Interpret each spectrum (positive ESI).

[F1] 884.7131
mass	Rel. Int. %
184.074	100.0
Tentative composition C51H99NO8P+. Estimated probability 0.51.
Annotated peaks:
  184.074: C5H15NO4P+

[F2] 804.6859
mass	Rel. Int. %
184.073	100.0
C46H95NO7P+; most likely C46H94NO7P as [M+H]+. No structure assigned. Class: Glycerophospholipids. Estimated probability 0.91.
Annotated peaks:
  184.073: C5H15NO4P+

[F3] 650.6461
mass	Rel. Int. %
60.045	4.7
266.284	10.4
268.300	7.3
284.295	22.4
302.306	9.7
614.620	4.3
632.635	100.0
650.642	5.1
Ion formula C42H84NO3+; adduct and structure open. Class: Sphingolipids. Estimated probability 1.00.
Annotated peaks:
  60.045: C2H6NO+
  266.284: C18H36N+
  268.300: C18H38N+
  284.295: C18H38NO+
  302.306: C18H40NO2+
  632.635: C42H82NO2+
  650.642: precursor

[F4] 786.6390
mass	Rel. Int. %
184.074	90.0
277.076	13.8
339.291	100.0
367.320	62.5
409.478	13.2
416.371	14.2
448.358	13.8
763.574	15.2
Ion formula C45H89NO7P+; adduct and structure open. Class: Glycerophospholipids. Estimated probability 1.00.
Annotated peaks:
  184.074: C5H15NO4P+
  339.291: C21H39O3+
  367.320: C23H43O3+
  409.478: C29H61+

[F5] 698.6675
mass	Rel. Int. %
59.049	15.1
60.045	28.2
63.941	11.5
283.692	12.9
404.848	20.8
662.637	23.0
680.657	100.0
C43H88NO5+; most likely C43H87NO5 as [M+H]+. No structure assigned. Class: Sphingolipids. Estimated probability 0.96.
Annotated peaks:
  59.049: C3H7O+
  60.045: C2H6NO+
  680.657: C43H86NO4+

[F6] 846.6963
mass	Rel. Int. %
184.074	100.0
C48H97NO8P+; most likely C48H96NO8P as [M+H]+. No structure assigned. Class: Glycerophospholipids. Estimated probability 0.95.
Annotated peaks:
  184.074: C5H15NO4P+

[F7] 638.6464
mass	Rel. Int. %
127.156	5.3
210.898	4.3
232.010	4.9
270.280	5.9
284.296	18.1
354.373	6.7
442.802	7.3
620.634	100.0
C41H84NO3+; most likely C41H83NO3 as [M+H]+. No structure assigned. Class: Sphingolipids. Estimated probability 0.98.
Annotated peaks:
  270.280: C17H36NO+
  284.296: C18H38NO+
  354.373: C23H48NO+
  620.634: C41H82NO2+

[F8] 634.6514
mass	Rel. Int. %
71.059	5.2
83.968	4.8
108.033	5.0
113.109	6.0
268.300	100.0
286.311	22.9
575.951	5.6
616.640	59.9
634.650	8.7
Ion formula C42H84NO2+; adduct and structure open. Estimated probability 1.00.
Annotated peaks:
  268.300: C18H38N+
  286.311: C18H40NO+
  616.640: C42H82NO+
  634.650: precursor

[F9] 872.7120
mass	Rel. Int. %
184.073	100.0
Level 3: PC 42:1 | C50H98NO8P | [M+H]+.
Annotated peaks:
  184.073: C5H15NO4P+

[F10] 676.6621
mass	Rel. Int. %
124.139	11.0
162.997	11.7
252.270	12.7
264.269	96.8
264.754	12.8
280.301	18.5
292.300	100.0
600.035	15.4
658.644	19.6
C44H86NO3+; most likely C44H85NO3 as [M+H]+. No structure assigned. Class: Sphingolipids. Estimated probability 0.97.
Annotated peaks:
  252.270: C17H34N+
  264.269: C18H34N+
  280.301: C19H38N+
  292.300: C20H38N+

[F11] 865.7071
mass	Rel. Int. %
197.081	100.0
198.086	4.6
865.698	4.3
Ion formula C59H93O4+; adduct and structure open. This ion alone may not settle the call. Estimated probability 0.91.
Annotated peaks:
  197.081: C10H13O4+
  865.698: precursor

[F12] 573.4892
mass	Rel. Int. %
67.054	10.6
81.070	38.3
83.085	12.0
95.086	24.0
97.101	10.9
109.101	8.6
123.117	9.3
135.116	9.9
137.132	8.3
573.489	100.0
C37H65O4+ fits the precursor and fragments; [M+H]+ of C37H64O4. Structure not assigned.
Annotated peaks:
  67.054: C5H7+
  81.070: C6H9+
  83.085: C6H11+
  95.086: C7H11+
  97.101: C7H13+
  109.101: C8H13+
  123.117: C9H15+
  135.116: C10H15+
  137.132: C10H17+
  573.489: precursor

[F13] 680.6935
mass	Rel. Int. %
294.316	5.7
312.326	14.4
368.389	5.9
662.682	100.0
C44H90NO3+; most likely C44H89NO3 as [M+H]+. No structure assigned. Class: Sphingolipids. Estimated probability 0.98.
Annotated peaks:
  294.316: C20H40N+
  312.326: C20H42NO+
  368.389: C24H50NO+
  662.682: C44H88NO2+

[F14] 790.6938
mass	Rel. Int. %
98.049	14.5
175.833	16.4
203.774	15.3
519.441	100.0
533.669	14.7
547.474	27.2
Level 3: TG 46:3 | C49H88O6 | [M+NH4]+.
Annotated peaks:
  519.441: C33H59O4+
  547.474: C35H63O4+

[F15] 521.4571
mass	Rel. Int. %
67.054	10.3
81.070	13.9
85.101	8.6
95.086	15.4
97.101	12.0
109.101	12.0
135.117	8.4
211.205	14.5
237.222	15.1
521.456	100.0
Ion formula C33H61O4+; adduct and structure open. Class: Glycerolipids. Estimated probability 0.97.
Annotated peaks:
  67.054: C5H7+
  81.070: C6H9+
  85.101: C6H13+
  95.086: C7H11+
  97.101: C7H13+
  109.101: C8H13+
  135.117: C10H15+
  211.205: C14H27O+
  237.222: C16H29O+
  521.456: precursor

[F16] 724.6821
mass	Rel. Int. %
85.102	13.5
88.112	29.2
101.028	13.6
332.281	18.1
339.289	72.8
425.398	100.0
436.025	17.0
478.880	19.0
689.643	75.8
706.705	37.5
Ion formula C45H90NO5+; adduct and structure open. Class: Glycerolipids. Estimated probability 1.00.
Annotated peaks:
  85.102: C6H13+
  332.281: C18H38NO4+
  339.289: C21H39O3+
  425.398: C27H53O3+
  689.643: C45H85O4+

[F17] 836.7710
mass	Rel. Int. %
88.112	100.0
Ion formula C52H102NO6+; adduct and structure open. Estimated probability 0.92.

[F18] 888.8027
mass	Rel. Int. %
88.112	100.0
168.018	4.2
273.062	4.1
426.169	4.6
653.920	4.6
Ion formula C56H106NO6+; adduct and structure open. Class: Glycerolipids. Estimated probability 0.92.

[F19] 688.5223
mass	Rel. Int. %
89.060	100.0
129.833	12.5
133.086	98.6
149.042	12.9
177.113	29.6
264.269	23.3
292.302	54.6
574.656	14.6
Ion formula C34H74NO12+; adduct and structure open. Class: Organooxygen compounds. Estimated probability 0.98.
Annotated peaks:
  89.060: C4H9O2+
  133.086: C6H13O3+
  177.113: C8H17O4+
  264.269: C18H34N+

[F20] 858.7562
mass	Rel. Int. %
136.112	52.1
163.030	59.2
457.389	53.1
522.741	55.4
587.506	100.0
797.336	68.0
Ion formula C54H100NO6+; adduct and structure open. Class: Glycerolipids. Estimated probability 0.92.
Annotated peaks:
  457.389: C27H53O5+
  587.506: C38H67O4+

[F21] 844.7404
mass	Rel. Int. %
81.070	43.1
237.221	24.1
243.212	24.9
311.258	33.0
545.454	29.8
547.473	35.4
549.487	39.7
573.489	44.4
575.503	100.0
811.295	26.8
triacylglycerol; TG 50:4; C53H94O6; [M+NH4]+.
Annotated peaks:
  81.070: C6H9+
  237.221: C16H29O+
  243.212: C18H27+
  311.258: C19H35O3+
  547.473: C35H63O4+
  549.487: C35H65O4+
  573.489: C37H65O4+
  575.503: C37H67O4+

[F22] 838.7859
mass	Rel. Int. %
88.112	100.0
Ion formula C52H104NO6+; adduct and structure open. Estimated probability 0.92.

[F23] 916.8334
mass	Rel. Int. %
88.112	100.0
Ion formula C58H110NO6+; adduct and structure open. Class: Glycerolipids. Estimated probability 0.97.

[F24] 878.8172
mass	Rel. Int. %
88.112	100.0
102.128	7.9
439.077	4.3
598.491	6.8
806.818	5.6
Ion formula C55H108NO6+; adduct and structure open. Estimated probability 0.94.

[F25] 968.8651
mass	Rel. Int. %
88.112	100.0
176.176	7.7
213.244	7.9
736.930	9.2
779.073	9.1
Ion formula C62H114NO6+; adduct and structure open. Class: Glycerolipids. Estimated probability 0.91.

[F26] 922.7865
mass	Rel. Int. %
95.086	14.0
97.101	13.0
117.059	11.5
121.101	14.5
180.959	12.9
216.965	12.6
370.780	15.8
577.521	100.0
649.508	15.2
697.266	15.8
C59H104NO6+; most likely C59H100O6 as [M+NH4]+. No structure assigned. Class: Glycerolipids. Estimated probability 0.99.
Annotated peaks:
  95.086: C7H11+
  97.101: C7H13+
  121.101: C9H13+
  577.521: C37H69O4+
  649.508: C42H67NO4+•

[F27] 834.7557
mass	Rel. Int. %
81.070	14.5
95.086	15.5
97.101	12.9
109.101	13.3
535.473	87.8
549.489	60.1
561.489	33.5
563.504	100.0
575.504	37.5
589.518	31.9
[M+NH4]+ of TG 49:2, C52H96O6 (rule-based lipid annotation).
Annotated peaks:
  81.070: C6H9+
  95.086: C7H11+
  97.101: C7H13+
  109.101: C8H13+
  535.473: C34H63O4+
  549.489: C35H65O4+
  561.489: C36H65O4+
  563.504: C36H67O4+
  575.504: C37H67O4+
  589.518: C38H69O4+

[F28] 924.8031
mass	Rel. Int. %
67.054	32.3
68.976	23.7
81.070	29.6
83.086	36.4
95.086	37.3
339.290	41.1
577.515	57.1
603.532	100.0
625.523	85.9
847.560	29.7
Lipid: TG 56:6 (C59H102O6, [M+NH4]+).
Annotated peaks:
  67.054: C5H7+
  81.070: C6H9+
  83.086: C6H11+
  95.086: C7H11+
  339.290: C21H39O3+
  603.532: C39H71O4+

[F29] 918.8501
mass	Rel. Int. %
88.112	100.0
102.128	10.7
Ion formula C58H112NO6+; adduct and structure open. Class: Glycerolipids. Estimated probability 0.92.

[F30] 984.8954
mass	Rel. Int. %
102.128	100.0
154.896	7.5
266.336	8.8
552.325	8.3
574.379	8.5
Ion formula C63H118NO6+; adduct and structure open. Estimated probability 0.97.

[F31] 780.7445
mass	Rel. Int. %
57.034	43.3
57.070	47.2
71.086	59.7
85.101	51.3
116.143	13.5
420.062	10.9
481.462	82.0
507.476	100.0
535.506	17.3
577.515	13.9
C49H98NO5+; most likely C49H94O5 as [M+NH4]+. No structure assigned. Class: Glycerolipids. Estimated probability 0.96.
Annotated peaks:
  57.034: C3H5O+
  57.070: C4H9+
  71.086: C5H11+
  85.101: C6H13+
  481.462: C31H61O3+
  507.476: C33H63O3+

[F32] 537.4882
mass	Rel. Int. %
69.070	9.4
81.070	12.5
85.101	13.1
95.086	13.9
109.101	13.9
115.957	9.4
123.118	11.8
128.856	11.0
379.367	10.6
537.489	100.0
Ion formula C34H65O4+; adduct and structure open. Class: Glycerolipids. Estimated probability 0.94.
Annotated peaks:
  69.070: C5H9+
  81.070: C6H9+
  85.101: C6H13+
  95.086: C7H11+
  109.101: C8H13+
  123.118: C9H15+
  537.489: precursor

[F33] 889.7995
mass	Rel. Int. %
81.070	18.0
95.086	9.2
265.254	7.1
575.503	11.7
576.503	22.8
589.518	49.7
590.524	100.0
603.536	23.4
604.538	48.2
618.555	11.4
Ion formula C55H105N2O6+; adduct and structure open. This ion alone may not settle the call. Estimated probability 0.90.
Annotated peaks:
  81.070: C6H9+
  95.086: C7H11+
  265.254: C18H33O+
  603.536: C39H71O4+

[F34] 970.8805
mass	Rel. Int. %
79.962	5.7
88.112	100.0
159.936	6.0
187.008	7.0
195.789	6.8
Ion formula C62H116NO6+; adduct and structure open. Class: Glycerolipids. Estimated probability 0.91.

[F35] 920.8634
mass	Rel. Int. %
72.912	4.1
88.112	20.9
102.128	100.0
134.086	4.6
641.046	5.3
Ion formula C58H114NO6+; adduct and structure open. Class: Glycerolipids. Estimated probability 0.91.

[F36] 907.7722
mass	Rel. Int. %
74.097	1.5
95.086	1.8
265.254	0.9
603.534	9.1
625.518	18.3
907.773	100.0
Tentative composition C57H104NaO6+.
Annotated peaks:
  95.086: C7H11+
  907.773: precursor

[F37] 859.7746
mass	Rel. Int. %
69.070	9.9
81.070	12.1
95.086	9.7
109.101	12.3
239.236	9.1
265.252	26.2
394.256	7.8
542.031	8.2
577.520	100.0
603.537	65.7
Tentative composition C55H103O6+.
Annotated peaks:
  69.070: C5H9+
  81.070: C6H9+
  95.086: C7H11+
  109.101: C8H13+
  265.252: C18H33O+
  577.520: C37H69O4+
  603.537: C39H71O4+

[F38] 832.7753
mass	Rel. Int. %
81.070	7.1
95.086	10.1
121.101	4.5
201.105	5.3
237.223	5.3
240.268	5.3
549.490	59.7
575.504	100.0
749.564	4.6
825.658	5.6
C53H102NO5+; most likely C53H98O5 as [M+NH4]+. No structure assigned. Class: Glycerolipids. Estimated probability 0.94.
Annotated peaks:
  81.070: C6H9+
  95.086: C7H11+
  121.101: C9H13+
  240.268: C16H34N+
  549.490: C35H65O4+
  575.504: C37H67O4+

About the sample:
Source: Homo sapiens
Acquired on: Thermo Q Exactive Orbitrap
Preparation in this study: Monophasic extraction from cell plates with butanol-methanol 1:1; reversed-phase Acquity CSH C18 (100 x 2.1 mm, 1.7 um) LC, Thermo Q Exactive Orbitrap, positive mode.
Strain: 22Rv1
Extract: butanol-methanol 1:1
Material: prostate cancer cells
Genotype: wild type control
This injection: condition: 22rv1_CTL
Dataset: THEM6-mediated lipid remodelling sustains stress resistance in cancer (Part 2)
